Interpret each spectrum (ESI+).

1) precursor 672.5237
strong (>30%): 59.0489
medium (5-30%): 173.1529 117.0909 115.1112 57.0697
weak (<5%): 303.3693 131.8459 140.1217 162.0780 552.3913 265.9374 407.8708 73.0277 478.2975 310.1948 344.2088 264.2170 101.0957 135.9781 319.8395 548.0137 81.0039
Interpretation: Peaks explained: 173.1529 C10H21O2+, 117.0909 C6H13O2+, 59.0489 C3H7O+. C34H74NO11+; most likely C34H70O11 as [M+NH4]+. No structure assigned. Likely class: Organooxygen compounds. tR 20.1 min.
Structure candidates for C34H70O11 [M+NH4]+, most likely first: CCCCOC(C)COC(C)COC(C)COC(C)COC(C)COC(C)COC(C)COC(C)COC(C)COC(C)CO 20%; CCCCOCC(C)OCC(C)OCC(C)OCC(C)OCC(C)OCC(C)OCC(C)OCC(C)OCC(C)OCC(C)O (in silico) 18%; not listed 62%

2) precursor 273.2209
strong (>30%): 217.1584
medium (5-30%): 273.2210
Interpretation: Ion formula C19H29O+; adduct and structure open. tR 20.2 min.

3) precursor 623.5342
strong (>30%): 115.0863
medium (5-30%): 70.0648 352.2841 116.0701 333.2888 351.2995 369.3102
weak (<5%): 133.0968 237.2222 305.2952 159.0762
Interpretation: Fragments: 352.2841 C21H38NO3+, 351.2995 C21H39N2O2+, 333.2888 C21H37N2O+, 116.0701 C5H10NO2+, 115.0863 C5H11N2O+, 70.0648 C4H8N+. C37H71N2O5+; most likely C37H70N2O5 as [M+H]+. No structure assigned. Likely class: Carboxylic acids and derivatives. tR 20.3 min.
Structure candidates for C37H70N2O5 [M+H]+, most likely first: CCCCCCC=CCCCCCCCC(=O)OC(CCCCCCCCCCCCC)CC(=O)NC(CCCN)C(=O)O (in silico) 12%; CCCCCCC=CCCCCCCCC(=O)OC(CCCCCCCC)CCCCCCC(=O)NC(CCCN)C(=O)O 10%; CCCCCCC=CCCCCCCCC(=O)OC(CCCCCCC)CCCCCCCC(=O)NC(CCCN)C(=O)O (in silico) 3%; not listed 75%

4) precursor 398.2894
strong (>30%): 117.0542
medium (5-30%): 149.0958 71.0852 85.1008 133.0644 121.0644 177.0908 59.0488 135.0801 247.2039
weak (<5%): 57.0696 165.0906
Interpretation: Peaks explained: 149.0958 C10H13O+, 117.0542 C5H9O3+. Ion formula C22H40NO5+; adduct and structure open. Likely class: Phenol ethers. tR 20.5 min.

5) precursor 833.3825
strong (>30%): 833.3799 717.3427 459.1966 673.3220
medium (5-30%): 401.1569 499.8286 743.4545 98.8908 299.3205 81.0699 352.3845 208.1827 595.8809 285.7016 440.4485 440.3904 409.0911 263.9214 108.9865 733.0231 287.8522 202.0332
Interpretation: Not annotated. tR 20.5 min.

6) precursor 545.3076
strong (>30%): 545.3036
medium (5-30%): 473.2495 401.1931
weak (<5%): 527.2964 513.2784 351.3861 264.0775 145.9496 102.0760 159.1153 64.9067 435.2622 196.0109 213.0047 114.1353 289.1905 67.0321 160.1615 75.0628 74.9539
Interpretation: Unassigned. tR 20.6 min.

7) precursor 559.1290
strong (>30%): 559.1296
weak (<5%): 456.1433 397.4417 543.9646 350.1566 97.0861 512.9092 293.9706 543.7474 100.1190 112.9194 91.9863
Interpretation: Unassigned. tR 21.1 min.

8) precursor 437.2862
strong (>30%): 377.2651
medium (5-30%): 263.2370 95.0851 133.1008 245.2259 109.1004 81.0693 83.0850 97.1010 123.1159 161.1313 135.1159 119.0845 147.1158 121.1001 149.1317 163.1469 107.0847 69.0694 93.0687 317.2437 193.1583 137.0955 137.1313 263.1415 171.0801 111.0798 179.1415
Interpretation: Main product ions: 377.2651 C21H38NaO4+, 263.2370 C18H31O+. C23H42NaO6+; most likely C23H42O6 as [M+Na]+. No structure assigned. tR 21.2 min.

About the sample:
Source given for the study: environmental samples
Instrument: Q Exactive
Preparation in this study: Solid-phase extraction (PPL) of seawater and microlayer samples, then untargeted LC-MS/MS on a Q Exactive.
Sample: material: dissolved organic matter; extract: solid-phase extraction (PPL); setting: seaspray mesocosm
Title: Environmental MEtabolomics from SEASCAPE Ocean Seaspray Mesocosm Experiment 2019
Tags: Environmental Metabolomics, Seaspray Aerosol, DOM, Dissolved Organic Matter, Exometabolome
